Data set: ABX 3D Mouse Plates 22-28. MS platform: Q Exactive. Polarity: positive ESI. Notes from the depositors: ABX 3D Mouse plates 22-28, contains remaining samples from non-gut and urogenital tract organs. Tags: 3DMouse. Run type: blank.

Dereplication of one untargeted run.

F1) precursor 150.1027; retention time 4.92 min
64.897:2
68.050:5 (C4H6N+ (loss of C4H6N2))
69.045:12 (C3H5N2+ (loss of C5H7N))
83.061:4 (C4H7N2+ (loss of C4H5N))
108.056:2 (C5H6N3+ (loss of C3H6))
108.905:3
109.076:26 (C6H9N2+ (loss of C2H3N))
110.060:3
110.084:21
118.892:2
122.097:10
123.092:10 (C7H11N2+ (loss of HCN))
133.076:10 (C8H9N2+ (loss of NH3))
134.072:3 (C7H8N3+ (loss of CH4))
150.103:100 (precursor)
The ion is C8H12N3+.

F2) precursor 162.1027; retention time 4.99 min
121.076:4 (C7H9N2+ (loss of C2H3N))
122.071:11 (C6H8N3+ (loss of C3H4))
123.079:4 (C6H9N3+•)
147.951:3
153.056:3
162.103:100 (precursor)
The ion is C9H12N3+.

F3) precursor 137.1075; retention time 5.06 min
80.049:1 (C5H6N+ (loss of C3H7N))
95.060:8 (C5H7N2+ (loss of C3H6))
96.068:2
96.081:3 (C6H10N+ (loss of C2H3N))
97.076:3 (C5H9N2+ (loss of C3H4))
106.113:2
109.076:12 (C6H9N2+ (loss of C2H4))
110.097:2 (C7H12N+ (loss of HCN))
121.077:3 (C7H9N2+ (loss of CH4))
137.107:100 (precursor)
The ion is C8H13N2+.

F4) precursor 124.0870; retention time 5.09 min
83.061:6 (C4H7N2+ (loss of C2H3N))
84.044:1
84.056:1 (C3H6N3+ (loss of C3H4))
107.060:4 (C6H7N2+ (loss of NH3))
116.972:1
124.087:100 (precursor)
The ion is C6H10N3+.

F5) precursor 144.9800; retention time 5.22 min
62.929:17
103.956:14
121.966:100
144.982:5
No annotation.

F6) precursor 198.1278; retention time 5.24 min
74.097:27
83.086:7 (C6H11+)
91.054:100 (C7H7+)
100.076:9
106.065:6 (C7H8N+ (loss of C7H8))
115.964:27
129.854:6
198.128:28 (precursor)
The ion is C14H16N+.

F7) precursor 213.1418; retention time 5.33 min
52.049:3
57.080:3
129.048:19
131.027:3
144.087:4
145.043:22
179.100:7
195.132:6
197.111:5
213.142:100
No annotation.

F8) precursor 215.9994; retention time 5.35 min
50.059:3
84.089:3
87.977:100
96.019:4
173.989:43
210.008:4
No annotation.

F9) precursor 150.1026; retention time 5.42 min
68.050:7 (C4H6N+ (loss of C4H6N2))
69.045:8 (C3H5N2+ (loss of C5H7N))
83.060:3 (C4H7N2+ (loss of C4H5N))
108.904:7
109.076:22 (C6H9N2+ (loss of C2H3N))
110.060:4
110.084:24
122.096:7
123.092:7 (C7H11N2+ (loss of HCN))
133.076:11 (C8H9N2+ (loss of NH3))
134.071:3 (C7H8N3+ (loss of CH4))
150.102:100 (precursor)
The ion is C8H12N3+.

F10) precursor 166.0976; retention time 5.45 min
59.061:2
83.061:24 (C4H7N2+ (loss of C4H5NO))
84.946:9
102.956:8
107.061:2
115.964:65
116.972:23
123.092:2
124.087:100 (C6H10N3+ (loss of C2H2O))
125.071:11 (C6H9N2O+ (loss of C2H3N))
125.082:29
125.972:8
133.975:14
148.087:21 (C8H10N3+ (loss of H2O))
149.071:2
149.082:6
166.097:47 (precursor)
C8H12N3O+; most likely C8H11N3O as [M+H]+. No structure assigned.

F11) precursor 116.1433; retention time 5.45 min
56.050:4
59.931:3
72.056:2
74.097:46 (C4H12N+ (loss of C3H6))
74.938:29
75.925:3
85.040:4
90.061:2
92.948:6
98.071:2
116.143:100 (precursor)
C7H18N+; most likely C7H17N as [M+H]+. No structure assigned.
Structure candidates for C7H17N [M+H]+, most likely first: 8% N-methyl-N-propan-2-ylpropan-2-amine, CC(C)N(C)C(C)C | 3% Butylisopropylamine, CCCCNC(C)C | 89% none of these

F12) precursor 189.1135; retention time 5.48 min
51.058:4
106.905:8
107.060:12 (C6H7N2+ (loss of C4H6N2))
123.052:6
148.088:12 (C8H10N3+ (loss of C2H3N))
149.082:6 (C7H9N4+ (loss of C3H4))
172.087:30 (C10H10N3+ (loss of NH3))
189.114:100 (precursor)
The ion is C10H13N4+.

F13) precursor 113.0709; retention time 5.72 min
54.034:1
55.018:1
59.061:16 (C2H7N2+ (loss of C3H2O))
69.045:42 (C3H5N2+ (loss of C2H4O))
70.065:5 (C4H8N+ (loss of HNCO))
71.061:2
72.045:4 (C3H6NO+ (loss of C2H3N))
72.081:6
72.937:4
83.061:13 (C4H7N2+ (loss of CH2O))
83.086:1
85.040:1
89.002:3
90.001:1
90.948:1
95.060:2 (C5H7N2+ (loss of H2O))
96.045:3 (C5H6NO+ (loss of NH3))
96.081:4
113.071:100 (precursor)
C5H9N2O+; most likely C5H8N2O as [M+H]+. No structure assigned.

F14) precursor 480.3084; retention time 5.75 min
55.055:2
57.034:2
57.070:4
67.055:7 (C5H7+)
69.070:15 (C5H9+)
81.070:10 (C6H9+)
83.086:9 (C6H11+)
93.070:2
95.085:13 (C7H11+)
97.101:9 (C7H13+)
109.102:3
121.101:8 (C9H13+)
135.117:6 (C10H15+)
149.133:2
339.290:100 (C21H39O3+)
339.331:3
340.294:9
LPE 18:1, C23H46NO7P, [M+H]+; lysophosphatidylethanolamine by its class-specific fragments. The chain is known only by its carbons and double bonds.

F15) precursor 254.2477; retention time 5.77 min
52.015:2
55.055:6 (C4H7+)
57.070:18 (C4H9+)
60.045:29 (C2H6NO+)
69.070:35 (C5H9+)
71.086:4 (C5H11+)
83.086:41 (C6H11+)
85.101:3 (C6H13+)
97.101:17 (C7H13+)
105.099:2
111.117:16 (C8H15+)
125.132:4 (C9H17+)
139.147:3 (C10H19+)
185.890:15
212.238:63 (C14H30N+ (loss of C2H2O))
213.141:3
213.238:3
254.248:100 (precursor)
C16H32NO+; most likely C16H31NO as [M+H]+. No structure assigned.

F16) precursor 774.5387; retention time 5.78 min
60.081:4
86.096:9 (C5H12N+)
91.912:4
124.937:19
125.000:2
142.949:3
167.980:36
184.073:100 (C5H15NO4P+)
185.990:9
431.745:2
599.091:2
The ion is best explained as C45H77NO7P+.

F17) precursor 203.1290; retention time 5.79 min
87.872:1
90.977:11
95.060:2 (C5H7N2+)
109.076:2 (C6H9N2+ (loss of C5H6N2))
111.968:10
112.967:6
121.076:6 (C7H9N2+ (loss of C4H6N2))
121.966:9
122.071:10 (C6H8N3+ (loss of C5H7N))
133.076:2 (C8H9N2+ (loss of C3H6N2))
145.076:5 (C9H9N2+ (loss of C2H6N2))
146.071:2 (C8H8N3+ (loss of C3H7N))
148.087:3 (C8H10N3+ (loss of C3H5N))
152.955:2
152.996:1
161.083:2 (C8H9N4+ (loss of C3H6))
161.095:2
161.107:10 (C10H13N2+ (loss of CH2N2))
162.090:3
162.102:19 (C9H12N3+ (loss of C2H3N))
162.993:2
163.086:3
163.098:3 (C8H11N4+ (loss of C3H4))
163.110:3 (C9H13N3+•)
163.124:2 (C10H15N2+ (loss of CN2))
175.122:2
180.002:17
181.003:8
186.102:28 (C11H12N3+ (loss of NH3))
187.098:7 (C10H11N4+ (loss of CH4))
187.123:3
203.130:100 (precursor)
The ion is C11H15N4+.

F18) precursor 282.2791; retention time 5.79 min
55.055:6 (C4H7+)
57.070:13 (C4H9+)
58.066:3 (C3H8N+)
60.045:19 (C2H6NO+)
69.070:25 (C5H9+)
71.086:14 (C5H11+)
83.086:28 (C6H11+)
85.101:4 (C6H13+)
97.101:15 (C7H13+)
111.117:10 (C8H15+)
125.029:2
125.132:3 (C9H17+)
240.268:37 (C16H34N+ (loss of C2H2O))
282.279:100 (precursor)
The ion is C18H36NO+.
Structure candidates, most likely first: 27% N-[(E)-hexadec-2-enyl]acetamide, CCCCCCCCCCCCCC=CCNC(C)=O as [M+H]+ | 8% N-[(2S,3R)-3-hydroxyhexadecan-2-yl]acetamide, CCCCCCCCCCCCCC(O)C(C)NC(C)=O as [M+H-H2O]+ | 65% none of these
